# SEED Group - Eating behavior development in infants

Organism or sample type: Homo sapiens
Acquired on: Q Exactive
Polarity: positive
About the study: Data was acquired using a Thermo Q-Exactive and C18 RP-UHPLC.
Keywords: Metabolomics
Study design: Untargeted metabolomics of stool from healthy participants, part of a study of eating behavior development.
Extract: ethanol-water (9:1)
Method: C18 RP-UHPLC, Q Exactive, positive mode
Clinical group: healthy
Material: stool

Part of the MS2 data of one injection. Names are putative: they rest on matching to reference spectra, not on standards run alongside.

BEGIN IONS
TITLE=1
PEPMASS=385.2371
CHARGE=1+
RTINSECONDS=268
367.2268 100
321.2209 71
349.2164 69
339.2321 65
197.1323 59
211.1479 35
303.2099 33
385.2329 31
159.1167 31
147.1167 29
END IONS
Composition C24H33O4+; not identified further. Likely class: Steroids and steroid derivatives.
Annotated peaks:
  m/z 147.1167 C11H15+
  m/z 159.1167 C12H15+
  m/z 197.1323 C15H17+
  m/z 211.1479 C16H19+
  m/z 303.2099 C23H27+ (loss of CH6O4)
  m/z 321.2209 C23H29O+ (loss of CH2O2 + H2O)
  m/z 339.2321 C23H31O2+ (loss of CH2O2)
  m/z 349.2164 C24H29O2+ (loss of 2 H2O)
  m/z 367.2268 C24H31O3+ (loss of H2O)
  m/z 385.2329 precursor

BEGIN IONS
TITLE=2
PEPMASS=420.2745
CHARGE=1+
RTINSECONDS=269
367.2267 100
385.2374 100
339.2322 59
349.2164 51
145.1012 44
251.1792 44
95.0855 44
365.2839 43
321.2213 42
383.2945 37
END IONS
[M+NH4]+ of C24H34O5. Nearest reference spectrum Dehydrocholic acid, O=C(O)CCC(C)C1CCC2C3C(=O)CC4CC(=O)CCC4(C)C3CC(=O)C12C; the fit is partial, so an isomer is as likely.
Annotated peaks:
  m/z 95.0855 C7H11+
  m/z 145.1012 C11H13+
  m/z 321.2213 C23H29O+ (loss of CH9NO4)
  m/z 339.2322 C23H31O2+ (loss of CH7NO3)
  m/z 349.2164 C24H29O2+ (loss of H9NO3)
  m/z 367.2267 C24H31O3+ (loss of 2 H2O + NH3)
  m/z 385.2374 C24H33O4+ (loss of H2O + NH3)

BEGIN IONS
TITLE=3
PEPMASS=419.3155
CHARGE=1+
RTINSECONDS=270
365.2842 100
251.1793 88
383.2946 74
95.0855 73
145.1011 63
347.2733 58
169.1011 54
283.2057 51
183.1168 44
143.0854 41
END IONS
Composition C26H43O4+; not identified further. Likely class: Steroids and steroid derivatives.
Annotated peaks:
  m/z 95.0855 C7H11+
  m/z 143.0854 C11H11+
  m/z 145.1011 C11H13+
  m/z 169.1011 C13H13+
  m/z 183.1168 C14H15+
  m/z 347.2733 C26H35+ (loss of H8O4)
  m/z 365.2842 C26H37O+ (loss of 3 H2O)
  m/z 383.2946 C26H39O2+ (loss of 2 H2O)

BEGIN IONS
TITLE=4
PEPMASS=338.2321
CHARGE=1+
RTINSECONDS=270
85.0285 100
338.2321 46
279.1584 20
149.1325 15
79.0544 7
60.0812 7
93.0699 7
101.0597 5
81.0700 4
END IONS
Fragments are those of a acylcarnitine. Mass fits CAR 12:3, C19H31NO4, as [M+H]+. The chain is known only by its carbons and double bonds.
Annotated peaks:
  m/z 60.0812 C3H10N+
  m/z 79.0544 C6H7+
  m/z 81.0700 C6H9+
  m/z 85.0285 C4H5O2+
  m/z 93.0699 C7H9+
  m/z 101.0597 C5H9O2+
  m/z 149.1325 C11H17+
  m/z 279.1584 C16H23O4+ (loss of C3H9N)
  m/z 338.2321 precursor

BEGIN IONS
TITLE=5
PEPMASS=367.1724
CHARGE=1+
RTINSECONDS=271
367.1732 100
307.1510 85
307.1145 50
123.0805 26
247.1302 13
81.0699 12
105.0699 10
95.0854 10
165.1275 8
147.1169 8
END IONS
Ion C17H28NaO7+, likely [M+Na]+ of C17H28O7; structure open.
Annotated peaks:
  m/z 81.0699 C6H9+
  m/z 95.0854 C7H11+
  m/z 105.0699 C8H9+
  m/z 123.0805 C8H11O+
  m/z 147.1169 C11H15+
  m/z 165.1275 C11H17O+
  m/z 247.1302 C13H20NaO3+
  m/z 307.1145 C14H20NaO6+ (loss of C3H8O)
  m/z 307.1510 C15H24NaO5+ (loss of C2H4O2)
  m/z 367.1732 precursor

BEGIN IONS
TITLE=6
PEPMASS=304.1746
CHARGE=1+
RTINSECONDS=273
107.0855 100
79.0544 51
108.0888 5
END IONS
Ion C14H26NO6+, likely [M+NH4]+ of C14H22O6; structure open.
Annotated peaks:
  m/z 79.0544 C6H7+
  m/z 107.0855 C8H11+

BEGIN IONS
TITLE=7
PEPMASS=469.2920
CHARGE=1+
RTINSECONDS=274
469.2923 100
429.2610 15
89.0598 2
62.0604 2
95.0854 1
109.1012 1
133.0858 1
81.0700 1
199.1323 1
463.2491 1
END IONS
Composition C27H42NaO5+; not identified further. Another ion of the same compound would help confirm this.
Annotated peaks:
  m/z 81.0700 C6H9+
  m/z 95.0854 C7H11+
  m/z 109.1012 C8H13+
  m/z 199.1323 C11H19O3+
  m/z 429.2610 C24H38NaO5+ (loss of C3H4)
  m/z 469.2923 precursor

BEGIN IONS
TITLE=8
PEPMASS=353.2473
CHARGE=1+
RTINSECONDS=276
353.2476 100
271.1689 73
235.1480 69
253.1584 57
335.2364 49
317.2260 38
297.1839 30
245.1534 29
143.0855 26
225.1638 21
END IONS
Composition C24H33O2+; not identified further.
Annotated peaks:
  m/z 143.0855 C11H11+
  m/z 225.1638 C17H21+
  m/z 235.1480 C18H19+
  m/z 245.1534 C16H21O2+
  m/z 253.1584 C18H21O+
  m/z 271.1689 C18H23O2+ (loss of C6H10)
  m/z 297.1839 C20H25O2+ (loss of C4H8)
  m/z 317.2260 C24H29+ (loss of 2 H2O)
  m/z 335.2364 C24H31O+ (loss of H2O)
  m/z 353.2476 precursor

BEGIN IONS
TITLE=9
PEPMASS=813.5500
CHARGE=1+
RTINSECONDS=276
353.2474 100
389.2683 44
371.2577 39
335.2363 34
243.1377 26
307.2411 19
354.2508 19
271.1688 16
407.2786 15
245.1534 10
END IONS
Composition C48H77O10+; not identified further.
Annotated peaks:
  m/z 243.1377 C16H19O2+
  m/z 245.1534 C16H21O2+
  m/z 271.1688 C18H23O2+
  m/z 307.2411 C23H31+
  m/z 335.2363 C24H31O+
  m/z 353.2474 C24H33O2+
  m/z 371.2577 C24H35O3+
  m/z 389.2683 C24H37O4+
  m/z 407.2786 C24H39O5+

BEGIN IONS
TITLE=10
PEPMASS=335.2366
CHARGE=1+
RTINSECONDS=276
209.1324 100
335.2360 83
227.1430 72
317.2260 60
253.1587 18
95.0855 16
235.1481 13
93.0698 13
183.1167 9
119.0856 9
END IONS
Best ion formula, uncertain: C24H31O+.
Annotated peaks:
  m/z 93.0698 C7H9+
  m/z 95.0855 C7H11+
  m/z 119.0856 C9H11+
  m/z 183.1167 C14H15+
  m/z 209.1324 C16H17+
  m/z 227.1430 C16H19O+
  m/z 235.1481 C18H19+
  m/z 253.1587 C18H21O+ (loss of C6H10)
  m/z 317.2260 C24H29+ (loss of H2O)
  m/z 335.2360 precursor

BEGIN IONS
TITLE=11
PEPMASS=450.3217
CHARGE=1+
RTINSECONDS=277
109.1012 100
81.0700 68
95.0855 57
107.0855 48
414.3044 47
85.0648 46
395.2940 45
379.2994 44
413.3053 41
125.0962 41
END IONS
Composition C26H44NO5+; not identified further.
Annotated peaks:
  m/z 81.0700 C6H9+
  m/z 85.0648 C5H9O+
  m/z 95.0855 C7H11+
  m/z 107.0855 C8H11+
  m/z 109.1012 C8H13+
  m/z 125.0962 C8H13O+

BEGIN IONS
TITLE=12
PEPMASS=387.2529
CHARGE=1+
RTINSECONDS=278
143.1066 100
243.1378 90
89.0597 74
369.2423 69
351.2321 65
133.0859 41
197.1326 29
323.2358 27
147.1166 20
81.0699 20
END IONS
Composition C24H35O4+; not identified further. Likely class: Steroids and steroid derivatives.
Chance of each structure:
  3alpha-Hydroxy-12-oxo-5beta-chola-7,9(11)-dien-24-oic Acid, CC(CCC(=O)O)C1CCC2C3=CCC4CC(O)CCC4(C)C3=CC(=O)C21C as [M+H]+: 0.06
  3a-7,12-diketo-cholanic-acid, CC(CCC(=O)O)C1CCC2C3C(=O)CC4CC(O)CCC4(C)C3CC(=O)C12C as [M+H-H2O]+: 0.06
  CC(CCC(=O)O)C1CCC2C3C(O)CC4CC(O)CCC4(C)C3C(=O)C(O)C12C as [M+H-2H2O]+: 0.04
  other: 0.84
Annotated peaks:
  m/z 81.0699 C6H9+
  m/z 143.1066 C8H15O2+
  m/z 147.1166 C11H15+
  m/z 197.1326 C15H17+
  m/z 243.1378 C16H19O2+
  m/z 323.2358 C23H31O+ (loss of CH2O2 + H2O)
  m/z 351.2321 C24H31O2+ (loss of 2 H2O)
  m/z 369.2423 C24H33O3+ (loss of H2O)

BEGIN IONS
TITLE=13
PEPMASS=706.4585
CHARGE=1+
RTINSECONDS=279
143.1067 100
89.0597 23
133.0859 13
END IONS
Ion C32H68NO15+, likely [M+NH4]+ of C32H64O15; structure open.
Chance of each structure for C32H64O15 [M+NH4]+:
  CCCCCC(=O)OCCOCCOCCOCCOCCOCCOCCOCCOCCOCCOCCOCCOCCO (in silico): 0.18
  other: 0.82
Annotated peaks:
  m/z 89.0597 C4H9O2+
  m/z 143.1067 C8H15O2+

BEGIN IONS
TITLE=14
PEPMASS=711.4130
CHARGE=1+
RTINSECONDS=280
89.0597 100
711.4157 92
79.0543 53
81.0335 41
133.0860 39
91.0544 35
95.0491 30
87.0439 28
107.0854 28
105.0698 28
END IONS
Ion C32H64NaO15+, likely [M+Na]+ of C32H64O15; structure open. Another ion of the same compound would help confirm this.
Annotated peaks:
  m/z 79.0543 C6H7+
  m/z 81.0335 C5H5O+
  m/z 87.0439 C4H7O2+
  m/z 89.0597 C4H9O2+
  m/z 91.0544 C7H7+
  m/z 95.0491 C6H7O+
  m/z 105.0698 C8H9+
  m/z 107.0854 C8H11+
  m/z 711.4157 precursor

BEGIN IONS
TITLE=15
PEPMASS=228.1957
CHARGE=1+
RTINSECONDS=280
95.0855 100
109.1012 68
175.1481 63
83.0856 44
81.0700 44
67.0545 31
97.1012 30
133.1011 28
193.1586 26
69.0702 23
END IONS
Composition C13H26NO2+; not identified further. Likely class: Fatty Acyls.
Annotated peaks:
  m/z 67.0545 C5H7+
  m/z 69.0702 C5H9+
  m/z 81.0700 C6H9+
  m/z 83.0856 C6H11+
  m/z 95.0855 C7H11+
  m/z 97.1012 C7H13+
  m/z 109.1012 C8H13+
  m/z 175.1481 C13H19+ (loss of 2 H2O + NH3)
  m/z 193.1586 C13H21O+ (loss of H2O + NH3)

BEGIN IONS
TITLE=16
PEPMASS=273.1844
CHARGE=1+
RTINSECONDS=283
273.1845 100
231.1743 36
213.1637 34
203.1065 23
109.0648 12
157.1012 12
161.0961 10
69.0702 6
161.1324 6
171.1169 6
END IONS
Composition C18H25O2+; not identified further.
Annotated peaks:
  m/z 69.0702 C5H9+
  m/z 109.0648 C7H9O+
  m/z 157.1012 C12H13+
  m/z 161.0961 C11H13O+
  m/z 161.1324 C12H17+
  m/z 171.1169 C13H15+
  m/z 203.1065 C13H15O2+ (loss of C5H10)
  m/z 213.1637 C16H21+ (loss of C2H4O2)
  m/z 231.1743 C16H23O+ (loss of C2H2O)
  m/z 273.1845 precursor

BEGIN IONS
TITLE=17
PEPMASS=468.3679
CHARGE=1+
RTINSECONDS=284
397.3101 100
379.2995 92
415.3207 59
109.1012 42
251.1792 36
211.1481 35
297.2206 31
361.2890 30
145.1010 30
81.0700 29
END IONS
Ion C27H50NO5+, likely [M+NH4]+ of C27H46O5; structure open.
Annotated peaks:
  m/z 81.0700 C6H9+
  m/z 109.1012 C8H13+
  m/z 145.1010 C11H13+
  m/z 211.1481 C16H19+
  m/z 251.1792 C19H23+
  m/z 379.2995 C27H39O+ (loss of H11NO4)
  m/z 397.3101 C27H41O2+ (loss of H9NO3)
  m/z 415.3207 C27H43O3+ (loss of 2 H2O + NH3)

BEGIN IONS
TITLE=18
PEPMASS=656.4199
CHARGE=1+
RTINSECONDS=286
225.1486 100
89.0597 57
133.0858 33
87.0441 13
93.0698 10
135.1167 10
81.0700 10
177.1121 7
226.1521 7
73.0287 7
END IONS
Ion C31H62NO13+, likely [M+NH4]+ of C31H58O13; structure open.
Annotated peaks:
  m/z 73.0287 C3H5O2+
  m/z 81.0700 C6H9+
  m/z 87.0441 C4H7O2+
  m/z 89.0597 C4H9O2+
  m/z 93.0698 C7H9+
  m/z 135.1167 C10H15+
  m/z 177.1121 C8H17O4+
  m/z 225.1486 C13H21O3+

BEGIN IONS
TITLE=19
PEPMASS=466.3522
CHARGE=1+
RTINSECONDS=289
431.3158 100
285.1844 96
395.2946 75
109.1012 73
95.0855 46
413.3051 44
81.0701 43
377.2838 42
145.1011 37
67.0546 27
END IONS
Ion C27H48NO5+, likely [M+NH4]+ of C27H44O5; structure open. Likely class: Steroids and steroid derivatives.
Chance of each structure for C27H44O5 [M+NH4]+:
  2-Deoxyecdysone, CC(C(O)CCC(C)(C)O)C1CCC2(O)C3=CC(=O)C4CC(O)CCC4(C)C3CCC12C: 0.15
  CC(C)CC1(O)CC(C)C2C1C(=O)C1C3C(O)C(O)C4CC(O)CCC4(C)C3CCC12C: 0.09
  22-Deoxyecdysone, CC(CCCC(C)(C)O)C1CCC2(O)C3=CC(=O)C4CC(O)C(O)CC4(C)C3CCC12C: 0.05
  other: 0.71
Annotated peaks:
  m/z 67.0546 C5H7+
  m/z 81.0701 C6H9+
  m/z 95.0855 C7H11+
  m/z 109.1012 C8H13+
  m/z 145.1011 C11H13+
  m/z 377.2838 C27H37O+ (loss of H11NO4)
  m/z 395.2946 C27H39O2+ (loss of H9NO3)
  m/z 413.3051 C27H41O3+ (loss of 2 H2O + NH3)
  m/z 431.3158 C27H43O4+ (loss of H2O + NH3)

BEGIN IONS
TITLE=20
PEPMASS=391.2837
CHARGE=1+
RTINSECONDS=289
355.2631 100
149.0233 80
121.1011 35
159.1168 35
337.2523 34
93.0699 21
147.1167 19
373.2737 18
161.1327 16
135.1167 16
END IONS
Composition C24H39O4+; not identified further. Likely class: Steroids and steroid derivatives.
Annotated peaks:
  m/z 93.0699 C7H9+
  m/z 121.1011 C9H13+
  m/z 135.1167 C10H15+
  m/z 147.1167 C11H15+
  m/z 149.0233 C8H5O3+
  m/z 159.1168 C12H15+
  m/z 161.1327 C12H17+
  m/z 337.2523 C24H33O+ (loss of 3 H2O)
  m/z 355.2631 C24H35O2+ (loss of 2 H2O)
  m/z 373.2737 C24H37O3+ (loss of H2O)

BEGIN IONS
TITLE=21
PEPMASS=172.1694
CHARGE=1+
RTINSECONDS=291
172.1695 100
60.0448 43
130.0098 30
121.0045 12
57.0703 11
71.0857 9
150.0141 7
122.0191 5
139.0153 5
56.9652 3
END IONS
Ion C10H22NO+, likely [M+H]+ of C10H21NO; structure open. Likely class: Carboxylic acids and derivatives.
Chance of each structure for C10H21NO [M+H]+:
  N-octylacetamide, CCCCCCCCNC(C)=O: 0.18
  N-(6-methylheptyl)acetamide, CC(=O)NCCCCCC(C)C: 0.04
  CCC(C)CCCCNC(C)=O (in silico): 0.03
  other: 0.75
Annotated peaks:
  m/z 57.0703 C4H9+
  m/z 60.0448 C2H6NO+
  m/z 71.0857 C5H11+
  m/z 172.1695 precursor

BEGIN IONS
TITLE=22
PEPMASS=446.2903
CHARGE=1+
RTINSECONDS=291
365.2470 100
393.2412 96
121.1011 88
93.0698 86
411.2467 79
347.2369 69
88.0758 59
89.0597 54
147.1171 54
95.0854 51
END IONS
Composition C26H40NO5+; not identified further.
Annotated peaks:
  m/z 93.0698 C7H9+
  m/z 95.0854 C7H11+
  m/z 121.1011 C9H13+
  m/z 147.1171 C11H15+
  m/z 347.2369 C25H31O+ (loss of CH9NO4)
  m/z 365.2470 C25H33O2+ (loss of CH7NO3)
  m/z 393.2412 C26H33O3+ (loss of 2 H2O + NH3)

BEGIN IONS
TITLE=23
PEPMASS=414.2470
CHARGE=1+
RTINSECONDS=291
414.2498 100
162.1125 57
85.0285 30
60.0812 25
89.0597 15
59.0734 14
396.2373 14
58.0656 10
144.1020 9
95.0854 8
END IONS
Ion C21H36NO7+, likely [M+H]+ of C21H35NO7; structure open.
Annotated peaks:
  m/z 58.0656 C3H8N+
  m/z 60.0812 C3H10N+
  m/z 85.0285 C4H5O2+
  m/z 89.0597 C4H9O2+
  m/z 95.0854 C7H11+
  m/z 144.1020 C7H14NO2+
  m/z 162.1125 C7H16NO3+
  m/z 396.2373 C21H34NO6+ (loss of H2O)
  m/z 414.2498 precursor

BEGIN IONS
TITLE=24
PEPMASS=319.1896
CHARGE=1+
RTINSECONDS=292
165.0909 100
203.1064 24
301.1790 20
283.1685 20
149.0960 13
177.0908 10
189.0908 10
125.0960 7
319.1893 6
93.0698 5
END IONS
Composition C19H27O4+; not identified further.
Annotated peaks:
  m/z 93.0698 C7H9+
  m/z 125.0960 C8H13O+
  m/z 149.0960 C10H13O+
  m/z 165.0909 C10H13O2+
  m/z 177.0908 C11H13O2+
  m/z 189.0908 C12H13O2+
  m/z 203.1064 C13H15O2+
  m/z 283.1685 C19H23O2+ (loss of 2 H2O)
  m/z 301.1790 C19H25O3+ (loss of H2O)
  m/z 319.1893 precursor

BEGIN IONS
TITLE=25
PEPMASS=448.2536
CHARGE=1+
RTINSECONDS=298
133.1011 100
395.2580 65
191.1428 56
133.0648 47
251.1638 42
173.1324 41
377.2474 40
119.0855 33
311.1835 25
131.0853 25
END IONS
Ion C21H38NO9+, likely [M+NH4]+ of C21H34O9; structure open.
Annotated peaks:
  m/z 119.0855 C9H11+
  m/z 131.0853 C10H11+
  m/z 133.0648 C9H9O+
  m/z 173.1324 C13H17+
  m/z 191.1428 C13H19O+
  m/z 251.1638 C15H23O3+

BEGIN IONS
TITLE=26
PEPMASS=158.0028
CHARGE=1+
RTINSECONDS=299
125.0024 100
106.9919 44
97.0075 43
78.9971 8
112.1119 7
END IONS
No confident match or formula.

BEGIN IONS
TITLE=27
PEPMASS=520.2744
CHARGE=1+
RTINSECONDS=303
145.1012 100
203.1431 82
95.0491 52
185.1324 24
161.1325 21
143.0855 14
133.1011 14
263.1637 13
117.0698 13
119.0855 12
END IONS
Ion C24H42NO11+, likely [M+NH4]+ of C24H38O11; structure open.
Annotated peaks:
  m/z 95.0491 C6H7O+
  m/z 117.0698 C9H9+
  m/z 119.0855 C9H11+
  m/z 143.0855 C11H11+
  m/z 145.1012 C11H13+
  m/z 161.1325 C12H17+
  m/z 185.1324 C14H17+
  m/z 203.1431 C14H19O+
  m/z 263.1637 C16H23O3+

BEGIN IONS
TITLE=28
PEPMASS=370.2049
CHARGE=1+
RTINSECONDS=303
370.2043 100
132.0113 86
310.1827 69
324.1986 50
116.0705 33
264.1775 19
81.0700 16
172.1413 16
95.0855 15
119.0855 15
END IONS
Ion C19H32NO4S+, likely [M+H]+ of C19H31NO4S; structure open. Likely class: Carboxylic acids and derivatives.
Annotated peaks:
  m/z 81.0700 C6H9+
  m/z 95.0855 C7H11+
  m/z 116.0705 C5H10NO2+
  m/z 119.0855 C9H11+
  m/z 132.0113 C4H6NO2S+
  m/z 264.1775 C16H26NS+
  m/z 310.1827 C17H28NO2S+ (loss of C2H4O2)
  m/z 324.1986 C18H30NO2S+ (loss of CH2O2)
  m/z 370.2043 precursor

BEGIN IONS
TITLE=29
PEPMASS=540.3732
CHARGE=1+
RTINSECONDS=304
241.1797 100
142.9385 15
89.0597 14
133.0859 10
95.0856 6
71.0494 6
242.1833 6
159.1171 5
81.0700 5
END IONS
Ion C26H54NO10+, likely [M+NH4]+ of C26H50O10; structure open.
Annotated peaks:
  m/z 71.0494 C4H7O+
  m/z 81.0700 C6H9+
  m/z 89.0597 C4H9O2+
  m/z 95.0856 C7H11+
  m/z 159.1171 C12H15+
  m/z 241.1797 C14H25O3+

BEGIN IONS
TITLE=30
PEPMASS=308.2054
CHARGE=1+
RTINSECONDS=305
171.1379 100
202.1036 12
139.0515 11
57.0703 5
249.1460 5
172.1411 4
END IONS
Ion C14H30NO6+, likely [M+NH4]+ of C14H26O6; structure open.
Chance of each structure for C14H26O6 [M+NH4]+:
  2-[2-(2-octanoyloxyethoxy)ethoxy]acetic acid, CCCCCCCC(=O)OCCOCCOCC(=O)O: 0.49
  other: 0.51
Annotated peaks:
  m/z 57.0703 C4H9+
  m/z 171.1379 C10H19O2+

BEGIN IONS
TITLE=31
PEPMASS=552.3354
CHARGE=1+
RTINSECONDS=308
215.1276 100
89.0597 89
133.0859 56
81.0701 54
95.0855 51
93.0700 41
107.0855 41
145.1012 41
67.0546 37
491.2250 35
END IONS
Composition C30H50NO6S+; not identified further. Likely class: Steroids and steroid derivatives.
Annotated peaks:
  m/z 67.0546 C5H7+
  m/z 81.0701 C6H9+
  m/z 93.0700 C7H9+
  m/z 95.0855 C7H11+
  m/z 107.0855 C8H11+
  m/z 145.1012 C11H13+
  m/z 215.1276 C11H19O4+

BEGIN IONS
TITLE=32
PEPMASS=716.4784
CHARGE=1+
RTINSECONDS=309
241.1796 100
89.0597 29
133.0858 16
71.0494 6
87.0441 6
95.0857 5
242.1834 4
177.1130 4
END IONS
Ion C34H70NO14+, likely [M+NH4]+ of C34H66O14; structure open.
Annotated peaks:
  m/z 71.0494 C4H7O+
  m/z 87.0441 C4H7O2+
  m/z 89.0597 C4H9O2+
  m/z 95.0857 C7H11+
  m/z 177.1130 C8H17O4+
  m/z 241.1796 C14H25O3+

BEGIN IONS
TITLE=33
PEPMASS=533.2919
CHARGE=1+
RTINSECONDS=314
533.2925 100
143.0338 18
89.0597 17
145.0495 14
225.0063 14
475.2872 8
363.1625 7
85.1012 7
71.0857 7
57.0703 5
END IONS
Ion C24H46NaO11+, likely [M+Na]+ of C24H46O11; structure open.
Chance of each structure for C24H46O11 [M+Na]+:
  CCCCCCCC(=O)OCCOCCOCCOCCOCCOCCOCCOCC(=O)O: 0.26
  CCCCC(CC)C(=O)OCCOCCOCCOCCOCCOCCOCCOCC(=O)O: 0.14
  other: 0.60
Annotated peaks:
  m/z 57.0703 C4H9+
  m/z 71.0857 C5H11+
  m/z 85.1012 C6H13+
  m/z 89.0597 C4H9O2+
  m/z 143.0338 C6H7O4+
  m/z 145.0495 C6H9O4+
  m/z 363.1625 C14H28NaO9+
  m/z 475.2872 C22H44NaO9+ (loss of C2H2O2)
  m/z 533.2925 precursor

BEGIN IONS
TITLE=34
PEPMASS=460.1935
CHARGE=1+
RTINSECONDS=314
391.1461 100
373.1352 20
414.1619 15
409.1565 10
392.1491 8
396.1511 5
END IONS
No annotation.

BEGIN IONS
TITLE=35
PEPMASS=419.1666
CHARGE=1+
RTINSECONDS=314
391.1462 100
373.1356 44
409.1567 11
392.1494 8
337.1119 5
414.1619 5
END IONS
Unknown.

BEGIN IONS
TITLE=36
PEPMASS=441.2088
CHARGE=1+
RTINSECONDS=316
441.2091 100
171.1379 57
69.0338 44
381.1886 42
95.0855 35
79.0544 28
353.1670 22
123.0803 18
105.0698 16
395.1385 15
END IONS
Ion C20H34NaO9+, likely [M+Na]+ of C20H34O9; structure open. Likely class: Carboxylic acids and derivatives.
Annotated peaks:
  m/z 69.0338 C4H5O+
  m/z 79.0544 C6H7+
  m/z 95.0855 C7H11+
  m/z 105.0698 C8H9+
  m/z 123.0803 C8H11O+
  m/z 171.1379 C10H19O2+
  m/z 381.1886 C18H30NaO7+ (loss of C2H4O2)
  m/z 441.2091 precursor

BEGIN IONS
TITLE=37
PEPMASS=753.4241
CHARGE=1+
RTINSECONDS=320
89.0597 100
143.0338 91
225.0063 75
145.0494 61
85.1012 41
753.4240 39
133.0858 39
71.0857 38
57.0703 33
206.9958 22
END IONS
Ion C34H66NaO16+, likely [M+Na]+ of C34H66O16; structure open. Likely class: Carboxylic acids and derivatives. Another ion of the same compound would help confirm this.
Annotated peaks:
  m/z 57.0703 C4H9+
  m/z 71.0857 C5H11+
  m/z 85.1012 C6H13+
  m/z 89.0597 C4H9O2+
  m/z 143.0338 C6H7O4+
  m/z 145.0494 C6H9O4+
  m/z 753.4240 precursor

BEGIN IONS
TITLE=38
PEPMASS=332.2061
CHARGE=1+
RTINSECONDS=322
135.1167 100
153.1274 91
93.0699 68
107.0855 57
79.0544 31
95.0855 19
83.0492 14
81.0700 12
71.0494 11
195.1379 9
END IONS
Ion C16H30NO6+, likely [M+NH4]+ of C16H26O6; structure open.
Annotated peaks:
  m/z 71.0494 C4H7O+
  m/z 79.0544 C6H7+
  m/z 81.0700 C6H9+
  m/z 83.0492 C5H7O+
  m/z 93.0699 C7H9+
  m/z 95.0855 C7H11+
  m/z 107.0855 C8H11+
  m/z 135.1167 C10H15+
  m/z 153.1274 C10H17O+
  m/z 195.1379 C12H19O2+
